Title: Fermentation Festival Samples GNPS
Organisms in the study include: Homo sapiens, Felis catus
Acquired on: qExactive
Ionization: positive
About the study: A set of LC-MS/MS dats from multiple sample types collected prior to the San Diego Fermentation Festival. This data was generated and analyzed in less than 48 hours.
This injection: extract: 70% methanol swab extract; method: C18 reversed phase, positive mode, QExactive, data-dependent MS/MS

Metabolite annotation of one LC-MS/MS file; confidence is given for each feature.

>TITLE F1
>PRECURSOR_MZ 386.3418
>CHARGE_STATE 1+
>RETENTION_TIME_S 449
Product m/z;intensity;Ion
386.3416;35;C26H44NO+ precursor
148.0752;6;C9H10NO+
123.1169;3;C9H15+
122.0965;82;C8H12N+
121.1013;3;
111.1171;3;C8H15+
109.1015;8;C8H13+
105.0702;100;C8H9+
//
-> Lipid FA 18:1 amide of phenethylamine (C26H43NO, [M+H]+), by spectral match.

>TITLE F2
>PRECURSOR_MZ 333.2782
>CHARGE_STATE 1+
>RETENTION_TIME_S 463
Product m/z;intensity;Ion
333.2785;40;C22H37O2+ precursor
235.1688;23;C15H23O2+
221.1539;28;C14H21O2+
185.1323;19;
161.1325;17;C12H17+
147.1166;21;C11H15+
145.1013;16;C11H13+
135.1167;56;C10H15+
133.1009;27;C10H13+
121.1012;100;
119.0855;38;C9H11+
109.1013;25;C8H13+
107.0858;77;C8H11+
105.0701;43;C8H9+
//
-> Level 3: C22H36O2 | [M+H]+ | FA 22:4 or isomer. Double-bond position and branching are not determined. Belongs to fatty acid.

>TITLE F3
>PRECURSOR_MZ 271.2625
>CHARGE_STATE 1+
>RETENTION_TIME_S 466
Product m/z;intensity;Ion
271.2626;100;C17H35O2+ precursor
163.1478;4;
149.1323;8;C11H17+
139.1115;6;C9H15O+
135.1169;9;C10H15+
131.1069;9;C7H15O2+
125.0958;6;C8H13O+
121.1015;9;
117.0911;29;C6H13O2+
111.1169;5;C8H15+
111.0805;6;C7H11O+
109.1014;5;C8H13+
107.0856;6;C8H11+
103.0756;48;C5H11O2+
//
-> [M+H]+ of C17H34O2. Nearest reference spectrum Methyl hexadecanoate, CCCCCCCCCCCCCCCC(=O)OC; the fit is partial, so an isomer is as likely. Chain, branch and double-bond positions are not determined. Compound class: Fatty Acyls.

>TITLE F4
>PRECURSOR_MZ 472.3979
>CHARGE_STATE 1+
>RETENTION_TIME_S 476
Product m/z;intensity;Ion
437.3617;46;C27H49O4+
339.2888;66;C21H39O3+
311.2571;26;C19H35O3+
229.1786;11;C13H25O3+
201.1484;99;C11H21O3+
173.1171;100;C9H17O3+
143.0703;38;C7H11O3+
135.1170;20;C10H15+
127.1118;24;C8H15O+
125.0599;54;C7H9O2+
123.1170;11;C9H15+
121.1013;20;
111.1170;13;C8H15+
109.1014;27;C8H13+
//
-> Lipid: DG 24:1 (C27H50O5, [M+NH4]+).

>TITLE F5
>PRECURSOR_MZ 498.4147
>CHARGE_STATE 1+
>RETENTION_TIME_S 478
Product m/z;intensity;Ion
463.3771;28;C29H51O4+
337.2729;58;C21H37O3+
263.2369;9;C18H31O+
245.2257;5;C18H29+
201.1482;100;C11H21O3+
161.1325;5;C12H17+
145.1223;8;C8H17O2+
133.1012;9;C10H13+
127.1117;36;C8H15O+
123.1167;9;C9H15+
121.1012;5;
119.0855;8;C9H11+
109.1014;22;C8H13+
107.0857;5;C8H11+
//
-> Head-group and chain ions give diacylglycerol: DG 8:0_18:2, C29H52O5, [M+NH4]+.

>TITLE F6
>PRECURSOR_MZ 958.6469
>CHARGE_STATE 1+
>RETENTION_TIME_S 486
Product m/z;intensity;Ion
599.5001;16;C39H67O4+
339.2885;11;C21H39O3+
337.2730;100;C21H37O3+
269.2469;13;C17H33O2+
263.2367;4;C18H31O+
227.2002;11;C14H27O2+
163.1479;4;
147.1168;3;
135.1167;4;C10H15+
123.1170;5;C9H15+
121.1011;8;
115.0752;3;
109.1013;9;C8H13+
107.0859;5;C8H11+
//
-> DGDG 18:2_18:2, C51H88O15, [M+NH4]+; digalactosyldiacylglycerol by its class-specific fragments. Double-bond positions are not determined.

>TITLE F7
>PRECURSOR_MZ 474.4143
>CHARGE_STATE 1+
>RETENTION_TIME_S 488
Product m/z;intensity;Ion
439.3775;93;C27H51O4+
313.2718;4;
285.2420;9;C17H33O3+
257.2105;100;C15H29O3+
229.1791;9;C13H25O3+
201.1851;8;C12H25O2+
201.1482;7;C11H21O3+
183.1742;46;C12H23O+
165.1636;5;C12H21+
155.1429;5;C10H19O+
127.1121;4;
123.1169;9;C9H15+
109.1014;43;C8H13+
//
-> [M+NH4]+ of DG 12:0_12:0, C27H52O5 (rule-based lipid annotation).

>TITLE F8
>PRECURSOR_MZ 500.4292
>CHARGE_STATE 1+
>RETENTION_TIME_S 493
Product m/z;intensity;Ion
465.3929;32;C29H53O4+
339.2887;73;C21H39O3+
265.2522;7;C18H33O+
257.2102;8;C15H29O3+
247.2415;5;C18H31+
229.1794;6;C13H25O3+
201.1482;100;C11H21O3+
149.1325;6;C11H17+
145.1219;8;C8H17O2+
135.1166;9;C10H15+
127.1117;33;C8H15O+
121.1013;11;
111.1169;5;C8H15+
109.1013;18;C8H13+
//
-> [M+NH4]+ of DG 8:0_18:1, C29H54O5 (rule-based lipid annotation).

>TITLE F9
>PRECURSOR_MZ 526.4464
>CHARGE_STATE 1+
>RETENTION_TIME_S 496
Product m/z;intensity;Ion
491.4084;27;C31H55O4+
337.2731;51;C21H37O3+
263.2368;6;C18H31O+
229.1794;100;C13H25O3+
179.1066;6;C11H15O2+
173.1532;6;C10H21O2+
155.1426;23;C10H19O+
137.1324;7;C10H17+
135.1164;8;C10H15+
133.1014;9;C10H13+
123.1167;8;C9H15+
121.1014;7;
119.0857;10;C9H11+
109.1014;15;C8H13+
//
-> [M+NH4]+ of DG 10:0_18:2, C31H56O5 (rule-based lipid annotation).

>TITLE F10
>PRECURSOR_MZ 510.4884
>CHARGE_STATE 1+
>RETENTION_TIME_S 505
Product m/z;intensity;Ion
292.2988;15;C20H38N+
282.2789;14;C18H36NO+
264.2681;100;C18H34N+
254.2478;6;C16H32NO+
252.2683;13;C17H34N+
250.2523;23;C17H32N+
236.2368;32;C16H30N+
//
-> Cer 32:1;O2, C32H63NO3, [M+H]+; ceramide by its class-specific fragments. Sum composition; the individual chains are not resolved.

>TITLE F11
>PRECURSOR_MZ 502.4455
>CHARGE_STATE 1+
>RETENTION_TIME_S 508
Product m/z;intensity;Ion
467.4087;27;C29H55O4+
313.2734;3;
285.2418;86;C17H33O3+
257.2106;100;C15H29O3+
229.2156;5;C14H29O2+
229.1801;4;C13H25O3+
211.2054;11;C14H27O+
201.1846;8;C12H25O2+
183.1741;17;C12H23O+
137.1323;4;
123.1169;8;C9H15+
111.1171;4;C8H15+
109.1014;22;C8H13+
//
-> [M+NH4]+ of DG 12:0_14:0, C29H56O5 (rule-based lipid annotation).

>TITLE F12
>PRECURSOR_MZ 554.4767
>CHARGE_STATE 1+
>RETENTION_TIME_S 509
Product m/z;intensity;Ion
519.4398;92;C33H59O4+
337.2732;51;C21H37O3+
263.2365;21;C18H31O+
257.2107;100;C15H29O3+
201.1839;8;C12H25O2+
183.1741;35;C12H23O+
161.1321;9;C12H17+
147.1165;8;C11H15+
135.1167;10;C10H15+
133.1012;11;C10H13+
123.1169;25;C9H15+
121.1013;10;
109.1014;56;C8H13+
107.0856;10;C8H11+
//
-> diacylglycerol; DG 12:0_18:2; C33H60O5; [M+NH4]+.

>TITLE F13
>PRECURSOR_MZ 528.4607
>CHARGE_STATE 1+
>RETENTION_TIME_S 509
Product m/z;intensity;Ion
493.4248;47;C31H57O4+
339.2888;76;C21H39O3+
311.2571;22;C19H35O3+
271.2255;8;C16H31O3+
257.2105;52;C15H29O3+
229.1795;100;C13H25O3+
183.1743;9;C12H23O+
155.1429;25;C10H19O+
149.1325;10;C11H17+
137.1323;7;C10H17+
135.1168;16;C10H15+
123.1169;9;C9H15+
121.1010;15;
109.1014;18;C8H13+
//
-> Fragments are those of a diacylglycerol. Mass fits DG 28:1, C31H58O5, as [M+NH4]+.

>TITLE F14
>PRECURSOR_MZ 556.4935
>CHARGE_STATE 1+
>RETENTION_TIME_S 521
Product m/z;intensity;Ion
521.4559;100;C33H61O4+
339.2890;48;C21H39O3+
299.2577;8;C18H35O3+
285.2415;11;C17H33O3+
265.2516;15;C18H33O+
257.2108;64;C15H29O3+
183.1741;26;C12H23O+
165.1637;7;C12H21+
149.1327;8;C11H17+
135.1168;11;C10H15+
123.1171;14;C9H15+
121.1013;13;
111.1172;9;C8H15+
109.1014;39;C8H13+
//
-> diacylglycerol; DG 12:0_18:1; C33H62O5; [M+NH4]+.

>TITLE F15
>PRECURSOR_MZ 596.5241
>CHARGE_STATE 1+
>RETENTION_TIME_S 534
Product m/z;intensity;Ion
561.4833;34;
339.2886;95;C21H39O3+
337.2725;25;C21H37O3+
325.2731;100;C20H37O3+
311.2579;67;C19H35O3+
299.2571;74;C18H35O3+
297.2418;44;C18H33O3+
164.9197;18;
149.1324;24;C11H17+
135.1169;45;C10H15+
123.1169;33;C9H15+
121.1014;58;
111.0806;11;C7H11O+
109.1015;43;C8H13+
//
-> Fragments are those of a diacylglycerol. Mass fits DG 33:2, C36H66O5, as [M+NH4]+. Only the total of carbons and double bonds is known.

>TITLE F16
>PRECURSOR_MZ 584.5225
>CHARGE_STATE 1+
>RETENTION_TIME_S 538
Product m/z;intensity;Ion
549.4860;74;C35H65O4+
339.2897;26;C21H39O3+
325.2730;16;C20H37O3+
313.2732;100;C19H37O3+
311.2585;43;C19H35O3+
299.2556;27;
285.2418;46;C17H33O3+
173.1535;19;C10H21O2+
137.1326;16;C10H17+
135.1166;24;C10H15+
123.1168;23;C9H15+
121.1012;26;
117.0909;21;C6H13O2+
109.1013;33;C8H13+
//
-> Lipid: DG 32:1 (C35H66O5, [M+NH4]+).

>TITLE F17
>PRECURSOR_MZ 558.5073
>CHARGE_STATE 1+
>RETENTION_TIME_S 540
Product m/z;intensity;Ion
558.5042;10;C33H68NO5+ precursor
523.4700;42;C33H63O4+
341.3039;37;C21H41O3+
313.2730;93;C19H37O3+
299.2578;15;C18H35O3+
285.2420;100;C17H33O3+
257.2105;54;C15H29O3+
229.2157;6;C14H29O2+
211.2057;10;C14H27O+
145.1221;9;C8H17O2+
136.1167;10;
123.1169;16;C9H15+
109.1013;28;C8H13+
100.0888;14;
//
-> Fragments are those of a diacylglycerol. Mass fits DG 30:0, C33H64O5, as [M+NH4]+.

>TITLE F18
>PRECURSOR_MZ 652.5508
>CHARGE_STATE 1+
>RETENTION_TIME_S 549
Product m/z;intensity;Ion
519.4421;12;C33H59O4+
491.4047;18;
463.3765;20;C29H51O4+
435.3460;13;C27H47O4+
355.2836;100;C21H39O4+
263.2365;9;C18H31O+
183.1744;15;C12H23O+
155.1428;25;C10H19O+
149.1317;3;
137.1326;4;C10H17+
127.1117;36;C8H15O+
123.1168;8;C9H15+
121.1009;8;
109.1013;30;C8H13+
//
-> [M+NH4]+ of TG 36:2, C39H70O6 (rule-based lipid annotation). Sum composition; the individual chains are not resolved.

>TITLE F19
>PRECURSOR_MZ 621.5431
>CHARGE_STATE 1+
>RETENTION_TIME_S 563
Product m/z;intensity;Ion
603.5326;8;
339.2887;100;C21H39O3+
338.3415;10;
310.3087;11;
282.2782;9;
265.2515;15;C18H33O+
247.2411;10;C18H31+
151.1485;4;
149.1324;16;C11H17+
135.1167;30;C10H15+
121.1013;22;
111.1170;10;C8H15+
109.1013;27;C8H13+
107.0857;12;
//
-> Level 3: C39H72O5 | [M+H]+ | DG 18:1_18:1 or isomer. Class: diacylglycerol.

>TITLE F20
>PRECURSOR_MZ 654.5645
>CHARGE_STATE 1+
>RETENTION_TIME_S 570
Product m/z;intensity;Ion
493.4243;50;C31H57O4+
465.3936;42;C29H53O4+
437.3610;28;C27H49O4+
383.3161;25;C23H43O4+
355.2834;100;C21H39O4+
265.2528;14;C18H33O+
183.1743;13;C12H23O+
155.1429;38;C10H19O+
149.1331;7;C11H17+
137.1326;9;C10H17+
135.1170;13;C10H15+
127.1119;59;C8H15O+
121.1014;8;
109.1014;32;C8H13+
//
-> Level 3: TG 36:1 | C39H72O6 | [M+NH4]+.

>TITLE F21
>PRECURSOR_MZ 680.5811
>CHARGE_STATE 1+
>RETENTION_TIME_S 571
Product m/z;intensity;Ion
519.4401;49;C33H59O4+
495.2657;7;
463.3773;39;C29H51O4+
383.3147;100;C23H43O4+
263.2352;10;
245.2264;6;C18H29+
183.1741;35;C12H23O+
135.1166;6;C10H15+
133.1011;5;C10H13+
127.1118;56;C8H15O+
123.1167;13;C9H15+
121.1015;10;
109.1014;49;C8H13+
107.0856;6;C8H11+
//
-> [M+NH4]+ of TG 38:2, C41H74O6 (rule-based lipid annotation).

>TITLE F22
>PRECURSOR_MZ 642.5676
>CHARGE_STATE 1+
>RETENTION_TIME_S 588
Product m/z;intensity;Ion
597.1625;5;
481.4236;56;C30H57O4+
425.3619;60;C26H49O4+
383.3159;100;C23H43O4+
355.2828;6;C21H39O4+
331.3458;5;
257.2099;5;C15H29O3+
225.2210;22;C15H29O+
196.8822;4;
183.1745;41;C12H23O+
165.1631;5;C12H21+
127.1118;63;C8H15O+
123.1169;21;C9H15+
109.1014;55;C8H13+
//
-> Level 3: TG 35:0 | C38H72O6 | [M+NH4]+.

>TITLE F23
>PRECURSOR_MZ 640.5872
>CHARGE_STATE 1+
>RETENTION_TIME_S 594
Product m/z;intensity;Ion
605.5484;27;C39H73O4+
341.3044;100;C21H41O3+
339.2888;94;C21H39O3+
285.2785;5;C18H37O2+
267.2692;4;C18H35O+
265.2524;9;C18H33O+
247.2416;5;C18H31+
149.1323;5;C11H17+
135.1169;9;C10H15+
123.1169;8;C9H15+
121.1013;11;
111.1171;8;C8H15+
109.1013;14;C8H13+
107.0858;4;C8H11+
//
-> DG 18:0_18:1, C39H74O5, [M+NH4]+; diacylglycerol by its class-specific fragments. Chain lengths come from the fragments; sn-positions and double-bond positions are open.

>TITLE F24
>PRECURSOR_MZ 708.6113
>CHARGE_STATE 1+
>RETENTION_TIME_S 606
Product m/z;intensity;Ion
519.4379;52;C33H59O4+
491.4079;57;C31H55O4+
463.3752;5;
411.3465;100;C25H47O4+
263.2369;19;C18H31O+
245.2253;6;C18H29+
183.1739;27;C12H23O+
155.1429;41;C10H19O+
137.1326;8;C10H17+
135.1167;6;C10H15+
127.1119;5;C8H15O+
123.1167;21;C9H15+
121.1013;13;
109.1013;47;C8H13+
//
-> [M+NH4]+ of TG 40:2, C43H78O6 (rule-based lipid annotation). Only the total of carbons and double bonds is known.

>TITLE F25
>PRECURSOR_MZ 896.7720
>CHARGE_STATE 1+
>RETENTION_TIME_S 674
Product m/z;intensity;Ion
599.5027;100;C39H67O4+
263.2364;27;C18H31O+
245.2260;14;C18H29+
175.1480;20;C13H19+
161.1323;19;C12H17+
149.1322;18;C11H17+
147.1164;17;C11H15+
135.1166;18;C10H15+
133.1012;20;C10H13+
123.1168;26;C9H15+
121.1012;29;
119.0859;14;C9H11+
109.1014;40;C8H13+
107.0857;29;C8H11+
//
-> Lipid: TG 54:6 (C57H98O6, [M+NH4]+). Sum composition; the individual chains are not resolved.
